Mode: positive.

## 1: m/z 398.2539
60.0453; 51 <C2H6NO+>
81.0706; 20 <C6H9+>
88.0399; 15 <C3H6NO2+>
91.0549; 15 <C7H7+>
93.0707; 28 <C7H9+>
105.0703; 19 <C8H9+>
106.0505; 100 <C3H8NO3+>
107.0861; 15 <C8H11+>
133.1012; 15 <C10H13+>
275.2010; 16 <C18H27O2+>
312.1809; 14
362.2334; 19 <C21H32NO4+ (loss of 2 H2O)>
380.2439; 38
398.2534; 51 <C21H36NO6+ (precursor)>
Annotation: Composition C21H36NO6+; not identified further. Retention time: 12.3 min.

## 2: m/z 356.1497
73.0293; 10 <C3H5O2+>
87.0448; 5 <C4H7O2+>
89.0604; 3
98.0608; 5
137.0603; 10 <C8H9O2+>
203.0714; 4 <C12H11O3+>
253.0865; 5 <C16H13O3+>
265.0870; 4 <C17H13O3+ (loss of C3H9NO2)>
269.0815; 6 <C16H13O4+ (loss of C4H9NO)>
270.1138; 6 <C16H16NO3+ (loss of C4H6O2)>
282.1126; 6
321.1137; 5 <C20H17O4+ (loss of H2O + NH3)>
339.1208; 4
356.1505; 100 <C20H22NO5+ (precursor)>
Annotation: Tentative composition C20H22NO5+. Retention time: 12.1 min.

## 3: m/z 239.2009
67.0550; 36 <C5H7+>
69.0707; 21 <C5H9+>
81.0707; 35 <C6H9+>
89.0604; 47
93.0706; 28 <C7H9+>
95.0863; 100 <C7H11+>
101.0604; 30 <C5H9O2+>
105.0704; 19 <C8H9+>
107.0861; 24 <C8H11+>
119.0861; 35 <C9H11+>
129.0552; 20
133.1016; 26
175.1486; 31 <C13H19+ (loss of C2H8O2)>
221.1540; 30
Annotation: C15H27O2+; most likely C15H26O2 as [M+H]+. No structure assigned. Retention time: 12.3 min.

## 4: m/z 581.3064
106.0506; 5 <C3H8NO3+>
123.0535; 11 <C4H8N2NaO+>
151.0485; 6 <C5H8N2NaO2+>
152.0327; 5 <C5H7NNaO3+>
169.0590; 22 <C5H10N2NaO3+>
236.1373; 13
263.1493; 5
264.1327; 7 <C11H19N3NaO3+>
282.1431; 42
283.1472; 6
349.2213; 15 <C13H29N6O5+>
395.2278; 35 <C17H32N4NaO5+>
396.2288; 9
581.3086; 100 <C28H42N6NaO6+ (precursor)>
Annotation: C28H42N6NaO6+; most likely C28H42N6O6 as [M+Na]+. No structure assigned. This ion alone may not settle the call. Retention time: 11.7 min.

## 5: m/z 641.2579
107.0495; 2
111.0422; 2
189.0527; 79 <C9H10NaO3+>
190.0580; 12
429.1530; 9 <C21H26NaO8+>
430.1580; 2
444.1768; 19 <C22H29NaO8+•>
445.1808; 6
641.2584; 100 <C32H42NaO12+ (precursor)>
Annotation: C32H42NaO12+; most likely C32H42O12 as [M+Na]+. No structure assigned. Likely class: Dibenzylbutane lignans. Retention time: 12.3 min.
Structure candidates for C32H42O12 [M+Na]+, most likely first: COc1cc(C(O)C(CO)Oc2c(OC)cc(CC(CO)C(CO)Cc3cc(OC)c(O)c(OC)c3)cc2OC)ccc1O (in silico), p=0.19; other, p=0.81

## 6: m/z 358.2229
74.0608; 36 <C3H8NO+>
81.0704; 17 <C6H9+>
95.0862; 17 <C7H11+>
102.0553; 17 <C4H8NO2+>
120.0658; 43 <C4H10NO3+>
137.0600; 77 <C8H9O2+>
151.0397; 100 <C8H7O3+>
153.0551; 29 <C8H9O3+>
161.0598; 30 <C10H9O2+>
189.0908; 29
238.2169; 17 <C15H28NO+>
256.2275; 36 <C15H30NO2+>
340.2124; 18
341.1381; 63
Annotation: C18H32NO6+; most likely C18H31NO6 as [M+H]+. No structure assigned. Retention time: 12.3 min.

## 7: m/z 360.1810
74.0608; 11 <C3H8NO+>
95.0862; 16 <C7H11+>
104.0714; 15 <C4H10NO2+>
107.0498; 18 <C7H7O+>
121.0651; 34 <C8H9O+>
123.0811; 16 <C8H11O+>
125.0965; 13 <C8H13O+>
133.0655; 12 <C9H9O+>
137.0602; 36 <C8H9O2+>
149.0602; 11 <C9H9O2+>
151.0756; 14 <C9H11O2+>
167.0705; 29 <C9H11O3+>
257.1181; 100 <C16H17O3+>
360.1822; 46 <C20H26NO5+ (precursor)>
Annotation: Composition C20H26NO5+; not identified further. Retention time: 11.7 min.

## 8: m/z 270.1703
81.0705; 14 <C6H9+>
83.0497; 13 <C5H7O+>
86.0608; 25 <C4H8NO+>
93.0704; 16 <C7H9+>
98.0608; 69 <C5H8NO+>
109.0288; 14 <C6H5O2+>
121.1022; 17 <C9H13+>
126.0555; 28 <C6H8NO2+>
149.0967; 19 <C10H13O+>
165.0701; 12
211.0761; 13
239.0708; 12
252.1601; 100 <C14H22NO3+ (loss of H2O)>
253.1645; 16
Annotation: Composition C14H24NO4+; not identified further. Retention time: 12.0 min.

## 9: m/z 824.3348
107.0499; 17 <C7H7O+>
121.0656; 10 <C8H9O+>
149.0600; 20 <C9H9O2+>
163.0756; 8 <C10H11O2+>
167.0708; 25 <C9H11O3+>
177.0548; 14 <C10H9O3+>
181.0501; 30 <C9H9O4+>
181.0867; 10 <C10H13O3+>
191.0708; 38 <C11H11O3+>
209.0815; 100 <C11H13O4+>
210.0849; 12
417.1561; 20 <C22H25O8+>
418.1587; 8
557.1631; 12
Annotation: C39H54NO18+; most likely C39H50O18 as [M+NH4]+. No structure assigned. Retention time: 12.0 min.

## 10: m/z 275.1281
79.0550; 11 <C6H7+>
81.0707; 23 <C6H9+>
91.0549; 12 <C7H7+>
105.0705; 38 <C8H9+>
109.0654; 24 <C7H9O+>
123.0446; 10 <C7H7O2+>
135.0808; 13 <C9H11O+>
137.0602; 69 <C8H9O2+>
138.0636; 9
147.1172; 9 <C11H15+>
151.0759; 25 <C9H11O2+>
165.0915; 100 <C10H13O2+>
166.0950; 16
275.1290; 98 <C16H19O4+ (precursor)>
Annotation: C16H19O4+; most likely C16H18O4 as [M+H]+. No structure assigned. Retention time: 11.9 min.

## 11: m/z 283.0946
91.0549; 4 <C7H7+>
93.0706; 6 <C7H9+>
103.0548; 3
119.0497; 11 <C8H7O+>
121.0653; 47 <C8H9O+>
147.0444; 100 <C9H7O2+>
Annotation: C12H20KO5+; most likely C12H20O5 as [M+K]+. No structure assigned. This ion alone may not settle the call. Retention time: 12.1 min.

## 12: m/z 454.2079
69.0344; 4
85.0292; 17 <C4H5O2+>
91.0548; 3
97.0291; 6 <C5H5O2+>
119.0498; 3
127.0394; 3
137.0601; 64 <C8H9O2+>
138.0634; 6
139.0759; 4 <C8H11O2+>
145.0498; 3
151.0758; 67 <C9H11O2+>
152.0792; 7
275.1285; 100 <C16H19O4+>
276.1319; 19
Annotation: C22H32NO9+; most likely C22H28O9 as [M+NH4]+. No structure assigned. Likely class: Stilbenes. Retention time: 12.3 min.
Structure candidates for C22H28O9 [M+NH4]+, most likely first: COc1cc(O)cc(CCc2cc(OC)cc(OC3OC(CO)C(O)C(O)C3O)c2)c1, p=0.09; COc1cc(CCc2cccc(O)c2OC)cc(OC2OC(CO)C(O)C(O)C2O)c1 (in silico), p=0.04; other, p=0.87

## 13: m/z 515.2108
107.0498; 23 <C7H7O+>
127.0396; 3 <C6H7O3+>
149.0969; 5 <C10H13O+>
203.0532; 9 <C6H12NaO6+>
247.0584; 9 <C11H12NaO5+>
249.1472; 2 <C13H22NaO3+>
291.1573; 4 <C15H24NaO4+>
293.1367; 11 <C14H22NaO5+>
294.1398; 2
353.1581; 15 <C16H26NaO7+>
411.2007; 5 <C19H32NaO8+>
455.1904; 9 <C20H32NaO10+ (loss of C2H4O2)>
456.1930; 2
515.2119; 100 <C22H36NaO12+ (precursor)>
Annotation: C22H36NaO12+; most likely C22H36O12 as [M+Na]+. No structure assigned. Retention time: 11.8 min.

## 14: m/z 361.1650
107.0498; 24 <C7H7O+>
121.0654; 19 <C8H9O+>
129.0705; 21 <C10H9+>
157.0653; 18 <C11H9O+>
161.0602; 25 <C10H9O2+>
163.0759; 19 <C10H11O2+>
167.0708; 68 <C9H11O3+>
181.0864; 100 <C10H13O3+>
189.0916; 63 <C12H13O2+>
225.0918; 17 <C15H13O2+>
285.1126; 28 <C17H17O4+ (loss of C3H8O2)>
317.1393; 32 <C18H21O5+ (loss of C2H4O)>
343.1551; 26 <C20H23O5+ (loss of H2O)>
361.1652; 47 <C20H25O6+ (precursor)>
Annotation: Composition C20H25O6+; not identified further. Retention time: 11.9 min.

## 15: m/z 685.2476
85.0290; 2 <C4H5O2+>
107.0496; 20 <C7H7O+>
137.0599; 3 <C8H9O2+>
159.0417; 13 <C8H8NaO2+>
205.0475; 46 <C9H10NaO4+>
218.0560; 11 <C10H11NaO4+•>
232.0705; 18
249.0746; 3 <C11H14NaO5+>
250.1222; 3
441.2438; 3 <C30H33O3+>
445.1490; 8 <C21H26NaO9+>
459.1638; 16 <C22H28NaO9+>
460.1653; 4
685.2495; 100 <C33H42NaO14+ (precursor)>
Annotation: C33H42NaO14+; most likely C33H42O14 as [M+Na]+. No structure assigned. Retention time: 11.8 min.

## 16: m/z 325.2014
59.0501; 56 <C3H7O+>
67.0551; 41 <C5H7+>
81.0706; 42 <C6H9+>
93.0706; 41 <C7H9+>
95.0499; 78 <C6H7O+>
95.0862; 44 <C7H11+>
107.0498; 30 <C7H7O+>
109.0654; 62 <C7H9O+>
123.0810; 39 <C8H11O+>
139.0759; 100 <C8H11O2+>
271.1705; 31 <C18H23O2+ (loss of 3 H2O)>
289.1808; 76 <C18H25O3+ (loss of 2 H2O)>
307.1918; 77 <C18H27O4+ (loss of H2O)>
325.2009; 75 <C18H29O5+ (precursor)>
Annotation: Tentative composition C18H29O5+. Retention time: 11.7 min.

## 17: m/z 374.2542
72.0815; 6 <C4H10N+>
74.0609; 100 <C3H8NO+>
91.0550; 5 <C7H7+>
95.0862; 5 <C7H11+>
107.0497; 12 <C7H7O+>
107.0863; 5 <C8H11+>
137.0598; 12 <C8H9O2+>
151.0397; 5 <C8H7O3+>
153.0549; 12 <C8H9O3+>
167.0712; 9 <C9H11O3+>
175.0755; 6 <C11H11O2+>
313.0712; 12
356.2424; 11
374.2538; 28 <C19H36NO6+ (precursor)>
Annotation: Tentative composition C19H36NO6+. Retention time: 12.3 min.

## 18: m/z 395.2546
106.0506; 4
122.0606; 4
136.0761; 4
179.1311; 8
192.1391; 3
262.2173; 11 <C17H28NO+>
290.2121; 100 <C18H28NO2+>
291.2156; 24
308.2227; 16 <C18H30NO3+ (loss of C3H5NO2)>
309.2258; 4
333.2544; 5 <C20H33N2O2+ (loss of CH2O3)>
377.2444; 9 <C21H33N2O4+ (loss of H2O)>
378.2474; 3
395.2553; 94 <C21H35N2O5+ (precursor)>
Annotation: C21H35N2O5+; most likely C21H34N2O5 as [M+H]+. No structure assigned. Retention time: 11.9 min.

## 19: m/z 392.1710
131.0496; 14 <C9H7O+>
137.0601; 100 <C8H9O2+>
138.0636; 11
151.0395; 15 <C8H7O3+>
163.0758; 21 <C10H11O2+>
200.0475; 12 <C12H8O3+•>
207.0657; 17 <C11H11O4+>
215.0708; 61 <C13H11O3+>
216.0745; 11
233.0814; 58 <C13H13O4+>
234.0849; 12
321.1129; 19 <C20H17O4+ (loss of H9NO3)>
339.1237; 65 <C20H19O5+ (loss of 2 H2O + NH3)>
340.1271; 21
Annotation: C20H26NO7+; most likely C20H22O7 as [M+NH4]+. No structure assigned. Retention time: 12.2 min.
Structure candidates for C20H22O7 [M+NH4]+, most likely first: Hydroxymatairesinol, COc1cc(CC2C(=O)OCC2C(O)c2ccc(O)c(OC)c2)ccc1O, p=0.12; COc1cc(CC2COC(=O)C2C(O)c2ccc(O)c(OC)c2)ccc1O, p=0.05; other, p=0.83

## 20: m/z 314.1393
91.0549; 7 <C7H7+>
119.0498; 19 <C8H7O+>
121.0654; 3
137.0600; 7 <C8H9O2+>
147.0446; 100 <C9H7O2+>
148.0479; 9
151.0761; 7 <C9H11O2+>
163.0756; 3
165.0554; 6 <C9H9O3+>
177.0549; 5 <C10H9O3+>
228.0664; 2
258.0640; 4
273.0879; 19
314.1394; 10 <C18H20NO4+ (precursor)>
Annotation: Composition C18H20NO4+; not identified further. Retention time: 11.7 min.

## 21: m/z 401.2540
67.0551; 18 <C5H7+>
69.0707; 36 <C5H9+>
81.0707; 45 <C6H9+>
93.0706; 25 <C7H9+>
95.0863; 57 <C7H11+>
105.0705; 24 <C8H9+>
107.0862; 23 <C8H11+>
109.1019; 45 <C8H13+>
119.0862; 21 <C9H11+>
133.1017; 18 <C10H13+>
147.1173; 31 <C11H15+>
203.1800; 33 <C15H23+>
221.1906; 100 <C15H25O+>
222.1936; 21
Annotation: C21H37O7+; most likely C21H36O7 as [M+H]+. No structure assigned. Retention time: 11.7 min.

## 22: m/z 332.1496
87.0448; 28 <C4H7O2+>
103.0395; 22 <C4H7O3+>
156.0811; 23 <C11H10N+>
167.0718; 10 <C9H11O3+>
168.0815; 18 <C12H10N+>
224.1076; 32 <C15H14NO+>
226.1237; 10 <C15H16NO+>
236.1080; 19 <C16H14NO+ (loss of C2H8O4)>
242.1178; 38 <C15H16NO2+ (loss of C3H6O3)>
254.1183; 49 <C16H16NO2+ (loss of C2H6O3)>
255.1227; 12
272.1290; 41 <C16H18NO3+ (loss of C2H4O2)>
296.1293; 15 <C18H18NO3+ (loss of 2 H2O)>
332.1507; 100 <C18H22NO5+ (precursor)>
Annotation: C18H22NO5+; most likely C18H21NO5 as [M+H]+. No structure assigned. Retention time: 12.0 min.

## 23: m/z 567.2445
81.0341; 34 <C5H5O+>
107.0498; 48 <C7H7O+>
131.0496; 23 <C9H7O+>
137.0601; 30 <C8H9O2+>
167.0706; 100 <C9H11O3+>
173.0608; 33 <C11H9O2+>
187.0762; 20 <C12H11O2+>
205.0870; 29 <C12H13O3+>
217.0865; 29 <C13H13O3+>
247.0965; 20
315.0875; 20 <C17H15O6+>
330.1104; 20
475.1967; 27
549.2355; 54 <C28H37O11+ (loss of H2O)>
Annotation: C28H39O12+; most likely C28H38O12 as [M+H]+. No structure assigned. Likely class: Furanoid lignans. Retention time: 12.0 min.
Structure candidates for C28H38O12 [M+H]+, most likely first: COc1cc(C2OCC3C(c4cc(OC)c(OC(CO)CO)c(OC)c4)OCC23)cc(OC)c1OC(CO)CO (in silico), p=0.12; other, p=0.88

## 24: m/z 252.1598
57.0708; 33 <C4H9+>
81.0343; 18 <C5H5O+>
81.0706; 20 <C6H9+>
86.0608; 23 <C4H8NO+>
93.0707; 19 <C7H9+>
95.0863; 21 <C7H11+>
98.0608; 69 <C5H8NO+>
98.9849; 67
126.0556; 20 <C6H8NO2+>
151.0759; 100 <C9H11O2+>
168.1023; 27 <C9H14NO2+ (loss of C5H8O)>
181.0867; 19 <C10H13O3+ (loss of C4H9N)>
235.1335; 19 <C14H19O3+ (loss of NH3)>
252.1612; 69 <C14H22NO3+ (precursor)>
Annotation: Composition C14H22NO3+; not identified further. Retention time: 12.0 min.

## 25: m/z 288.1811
55.0552; 8 <C4H7+>
72.0816; 100 <C4H10N+>
73.0850; 6
81.0707; 5 <C6H9+>
83.0863; 6
97.1020; 9 <C7H13+>
118.0868; 20 <C5H12NO2+>
125.0965; 7 <C8H13O+>
224.1651; 28 <C13H22NO2+ (loss of CH2O2 + H2O)>
225.1681; 6
242.1758; 28 <C13H24NO3+ (loss of CH2O2)>
243.1785; 8
270.1708; 12 <C14H24NO4+ (loss of H2O)>
271.1727; 8
Annotation: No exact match. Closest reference: 3-hydroxynonanoyl valine, CCCCCCC(O)CC(=O)NC(C(=O)O)C(C)C ([M+H]+ 274.2013), shifted by +13.9793 (+O -H2). Formula C14H25NO5, [M+H]+. Probably CH2 oxidized to a carbonyl; the site is not known. The formula is firmer than the structure. Retention time: 12.3 min.

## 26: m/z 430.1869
69.0344; 3
85.0292; 8 <C4H5O2+>
93.0707; 3
97.0294; 2
103.0549; 11 <C8H7+>
120.0661; 2
121.0653; 34 <C8H9O+>
122.0686; 3
131.0497; 100 <C9H7O+>
132.0530; 10
268.1340; 74 <C17H18NO2+>
269.1375; 15
Annotation: C23H28NO7+; most likely C23H27NO7 as [M+H]+. No structure assigned. Retention time: 12.1 min.
Structure candidates for C23H27NO7 [M+H]+, most likely first: O=C(C=Cc1ccccc1)NCCc1ccc(OC2OC(CO)C(O)C(O)C2O)cc1 (in silico), p=0.19; other, p=0.81

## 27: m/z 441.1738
147.0445; 2 <C9H7O2+>
185.0426; 1 <C6H10NaO5+>
193.1204; 1 <C10H18NaO2+>
203.0528; 3 <C6H12NaO6+>
227.0533; 2 <C8H12NaO6+>
245.0639; 5 <C8H14NaO7+>
289.0538; 11 <C9H14NaO9+>
290.0575; 1
355.1728; 4
356.1769; 2
380.2782; 1
397.1842; 18 <C18H30NaO8+ (loss of CO2)>
398.1870; 4
441.1732; 100 <C19H30NaO10+ (precursor)>
Annotation: C19H30NaO10+; most likely C19H30O10 as [M+Na]+. No structure assigned. Retention time: 12.0 min.
Structure candidates for C19H30O10 [M+Na]+, most likely first: CC(C)C1=CC(OC2OC(COC(=O)CC(=O)O)C(O)C(O)C2O)C(C)(O)CC1, p=0.17; C=CC(C)(O)CCC=C(C)COC1OC(COC(=O)CC(=O)O)C(O)C(O)C1O (in silico), p=0.05; other, p=0.78

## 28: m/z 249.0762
69.0344; 100 <C4H5O+>
81.0342; 50 <C5H5O+>
85.0290; 67 <C4H5O2+>
91.0547; 61 <C7H7+>
93.0704; 51 <C7H9+>
95.0861; 50
129.0703; 53 <C10H9+>
131.0857; 69 <C10H11+>
133.1018; 55 <C10H13+>
145.0648; 50 <C10H9O+>
159.0803; 82 <C11H11O+ (loss of C2H2O4)>
161.0961; 49 <C11H13O+ (loss of C2O4)>
172.0870; 67
187.0761; 85 <C12H11O2+ (loss of CH2O3)>
Annotation: Composition C13H13O5+; not identified further. Retention time: 12.2 min.

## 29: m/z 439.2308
139.1118; 1
157.1226; 1
188.0718; 1
201.0374; 2 <C6H10NaO6+>
203.0534; 2 <C6H12NaO6+>
259.1670; 5
260.1714; 1
261.1549; 1
261.1833; 18 <C15H26NaO2+>
262.1861; 3
277.1761; 2
369.2266; 1 <C18H34NaO6+ (loss of C3H2O2)>
439.2317; 100 <C21H36NaO8+ (precursor)>
Annotation: C21H36NaO8+; most likely C21H36O8 as [M+Na]+. No structure assigned. Retention time: 11.9 min.

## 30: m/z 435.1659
85.0292; 36 <C4H5O2+>
93.0704; 19 <C7H9+>
97.0290; 22 <C5H5O2+>
106.0418; 26 <C7H6O+•>
121.0655; 36 <C8H9O+>
127.0395; 32 <C6H7O3+>
135.1175; 41 <C10H15+>
149.0601; 49 <C9H9O2+>
167.0711; 33 <C9H11O3+>
177.0550; 23 <C10H9O3+>
181.0502; 37 <C9H9O4+>
181.0865; 19 <C10H13O3+>
191.0706; 31 <C11H11O3+>
209.0816; 100 <C11H13O4+>
Annotation: Composition C22H27O9+; not identified further. Retention time: 12.2 min.

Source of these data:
Organism or sample type: Cyrtopodium glutiniferum
Mass spectrometer: Q Exactive Plus
Preparation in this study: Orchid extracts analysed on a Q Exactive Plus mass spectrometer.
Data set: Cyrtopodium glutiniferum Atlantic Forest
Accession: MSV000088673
